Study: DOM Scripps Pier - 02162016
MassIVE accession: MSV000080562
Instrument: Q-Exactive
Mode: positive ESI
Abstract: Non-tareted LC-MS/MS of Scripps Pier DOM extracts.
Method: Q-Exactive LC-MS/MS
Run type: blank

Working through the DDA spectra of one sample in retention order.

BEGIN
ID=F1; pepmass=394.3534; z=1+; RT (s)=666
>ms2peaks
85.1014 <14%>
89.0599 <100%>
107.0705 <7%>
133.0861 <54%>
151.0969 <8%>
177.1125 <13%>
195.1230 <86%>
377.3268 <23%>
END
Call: Ion C21H48NO5+, likely [M+NH4]+ of C21H44O5; structure open. Likely class: Organooxygen compounds.
Chance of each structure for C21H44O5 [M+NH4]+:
  0.13 2-[2-[2-(2-tridecoxyethoxy)ethoxy]ethoxy]ethanol, CCCCCCCCCCCCCOCCOCCOCCOCCO
  0.06 2-[2-[2-(2-tridecan-7-yloxyethoxy)ethoxy]ethoxy]ethanol, CCCCCCC(CCCCCC)OCCOCCOCCOCCO
  0.04 CCCCCCCCCCCC(C)OCCOCCOCCOCCO (in silico)
  0.77 not listed

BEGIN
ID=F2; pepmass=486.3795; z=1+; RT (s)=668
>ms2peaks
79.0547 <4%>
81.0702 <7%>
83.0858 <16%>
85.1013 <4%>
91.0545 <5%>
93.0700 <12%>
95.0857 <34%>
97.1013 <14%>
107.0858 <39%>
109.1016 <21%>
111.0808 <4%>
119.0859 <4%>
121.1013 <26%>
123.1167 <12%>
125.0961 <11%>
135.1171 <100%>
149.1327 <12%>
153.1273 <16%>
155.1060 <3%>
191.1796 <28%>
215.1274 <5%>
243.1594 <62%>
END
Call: Tentative composition C27H52NO6+.

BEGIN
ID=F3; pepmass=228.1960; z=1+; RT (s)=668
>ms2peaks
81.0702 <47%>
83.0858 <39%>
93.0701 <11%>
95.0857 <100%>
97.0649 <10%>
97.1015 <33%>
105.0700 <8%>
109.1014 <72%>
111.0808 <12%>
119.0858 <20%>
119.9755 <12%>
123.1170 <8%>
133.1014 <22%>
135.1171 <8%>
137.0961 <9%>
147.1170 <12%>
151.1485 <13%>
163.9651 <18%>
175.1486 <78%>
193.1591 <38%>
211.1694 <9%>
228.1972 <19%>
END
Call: The ion is C13H26NO2+. Likely class: Fatty Acyls.

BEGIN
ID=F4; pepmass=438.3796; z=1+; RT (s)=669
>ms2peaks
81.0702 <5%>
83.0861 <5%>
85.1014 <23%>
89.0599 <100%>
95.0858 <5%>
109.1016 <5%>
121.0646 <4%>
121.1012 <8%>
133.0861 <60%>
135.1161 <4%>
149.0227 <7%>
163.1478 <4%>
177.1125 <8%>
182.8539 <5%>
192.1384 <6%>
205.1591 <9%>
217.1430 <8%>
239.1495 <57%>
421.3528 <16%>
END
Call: Ion C23H52NO6+, likely [M+NH4]+ of C23H48O6; structure open. Likely class: Organooxygen compounds.
Chance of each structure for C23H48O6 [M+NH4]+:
  0.30 2-[2-[2-[2-(2-tridecoxyethoxy)ethoxy]ethoxy]ethoxy]ethanol, CCCCCCCCCCCCCOCCOCCOCCOCCOCCO
  0.70 not listed

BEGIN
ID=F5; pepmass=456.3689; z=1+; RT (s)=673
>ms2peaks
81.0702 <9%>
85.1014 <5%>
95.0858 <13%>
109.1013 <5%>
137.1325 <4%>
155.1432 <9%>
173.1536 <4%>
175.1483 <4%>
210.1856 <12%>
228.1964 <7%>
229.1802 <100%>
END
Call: The ion is C26H50NO5+. Likely class: Glycerolipids.

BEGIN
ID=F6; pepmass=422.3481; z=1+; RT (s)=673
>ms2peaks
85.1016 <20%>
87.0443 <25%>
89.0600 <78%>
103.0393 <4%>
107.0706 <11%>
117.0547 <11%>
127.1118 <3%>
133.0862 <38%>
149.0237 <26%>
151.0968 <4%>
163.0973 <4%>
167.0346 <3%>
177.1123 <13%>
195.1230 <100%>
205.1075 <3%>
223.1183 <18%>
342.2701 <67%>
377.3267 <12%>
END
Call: Ion C22H48NO6+, likely [M+NH4]+ of C22H44O6; structure open.

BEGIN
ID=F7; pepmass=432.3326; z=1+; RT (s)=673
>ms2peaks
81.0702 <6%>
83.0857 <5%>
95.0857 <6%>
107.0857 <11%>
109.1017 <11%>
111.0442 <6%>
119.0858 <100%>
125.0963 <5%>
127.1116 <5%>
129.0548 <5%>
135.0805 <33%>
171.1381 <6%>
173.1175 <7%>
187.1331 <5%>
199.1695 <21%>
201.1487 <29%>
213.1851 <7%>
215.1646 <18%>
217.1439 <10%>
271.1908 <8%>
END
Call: Main product ions: 201.1487 C11H21O3+, 199.1695 C12H23O2+, 135.0805 C9H11O+, 119.0858 C9H11+. The ion is C23H46NO6+.

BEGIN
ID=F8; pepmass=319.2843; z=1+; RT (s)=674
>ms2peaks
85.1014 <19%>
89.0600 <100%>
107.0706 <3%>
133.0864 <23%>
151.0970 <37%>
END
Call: Assigned ions: 151.0970 C6H15O4+, 107.0706 C4H11O3+, 85.1014 C6H13+. [M+H]+ of Triethylene Glycol Monododecyl Ether (C18H38O4); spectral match. CCCCCCCCCCCCOCCOCCOCCO Branching and double-bond position are not determined by this spectrum.

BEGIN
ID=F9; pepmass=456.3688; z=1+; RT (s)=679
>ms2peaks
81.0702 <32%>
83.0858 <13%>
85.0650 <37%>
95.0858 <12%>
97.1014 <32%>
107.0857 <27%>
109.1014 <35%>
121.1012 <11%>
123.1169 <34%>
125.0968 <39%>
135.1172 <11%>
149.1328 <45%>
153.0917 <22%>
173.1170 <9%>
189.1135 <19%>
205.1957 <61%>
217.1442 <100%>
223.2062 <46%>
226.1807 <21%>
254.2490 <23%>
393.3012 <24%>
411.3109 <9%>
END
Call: Tentative composition C26H50NO5+.

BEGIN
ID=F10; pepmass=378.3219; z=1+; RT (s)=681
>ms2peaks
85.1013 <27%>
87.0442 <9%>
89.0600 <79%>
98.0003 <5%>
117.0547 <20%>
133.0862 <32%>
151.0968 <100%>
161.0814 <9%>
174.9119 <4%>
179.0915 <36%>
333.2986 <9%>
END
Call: Fragments: 179.0915 C7H15O5+, 161.0814 C7H13O4+, 151.0968 C6H15O4+, 117.0547 C5H9O3+, 87.0442 C4H7O2+, 85.1013 C6H13+. Ion C20H44NO5+, likely [M+NH4]+ of C20H40O5; structure open.
Chance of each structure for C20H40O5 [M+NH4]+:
  0.18 CCCCCCCCCCCCCOCCOCCOCCOC=O (in silico)
  0.82 not listed

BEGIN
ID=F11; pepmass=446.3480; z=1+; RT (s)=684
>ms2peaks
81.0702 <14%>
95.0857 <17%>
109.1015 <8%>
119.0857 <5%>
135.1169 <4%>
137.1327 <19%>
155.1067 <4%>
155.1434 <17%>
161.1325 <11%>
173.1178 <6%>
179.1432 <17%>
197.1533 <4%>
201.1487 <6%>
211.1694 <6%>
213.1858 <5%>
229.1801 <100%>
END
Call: Fragments: 229.1801 C13H25O3+, 179.1432 C12H19O+, 137.1327 C10H17+, 95.0857 C7H11+. Ion C24H48NO6+, likely [M+NH4]+ of C24H44O6; structure open.

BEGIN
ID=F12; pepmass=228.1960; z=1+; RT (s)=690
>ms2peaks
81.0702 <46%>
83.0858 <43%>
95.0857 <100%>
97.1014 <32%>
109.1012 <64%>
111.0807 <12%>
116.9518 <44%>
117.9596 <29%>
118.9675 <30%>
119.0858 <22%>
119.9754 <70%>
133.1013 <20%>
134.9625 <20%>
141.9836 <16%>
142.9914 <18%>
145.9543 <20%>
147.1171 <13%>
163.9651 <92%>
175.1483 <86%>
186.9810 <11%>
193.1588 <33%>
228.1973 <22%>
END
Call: The ion is C13H26NO2+.

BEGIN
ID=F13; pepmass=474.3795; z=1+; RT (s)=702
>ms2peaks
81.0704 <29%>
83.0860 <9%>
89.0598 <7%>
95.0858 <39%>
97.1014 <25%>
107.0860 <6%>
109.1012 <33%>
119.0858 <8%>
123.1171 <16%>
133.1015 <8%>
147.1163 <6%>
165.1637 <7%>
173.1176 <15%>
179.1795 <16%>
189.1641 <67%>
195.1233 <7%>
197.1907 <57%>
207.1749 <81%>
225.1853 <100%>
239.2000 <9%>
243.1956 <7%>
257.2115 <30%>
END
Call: The ion is C26H52NO6+.
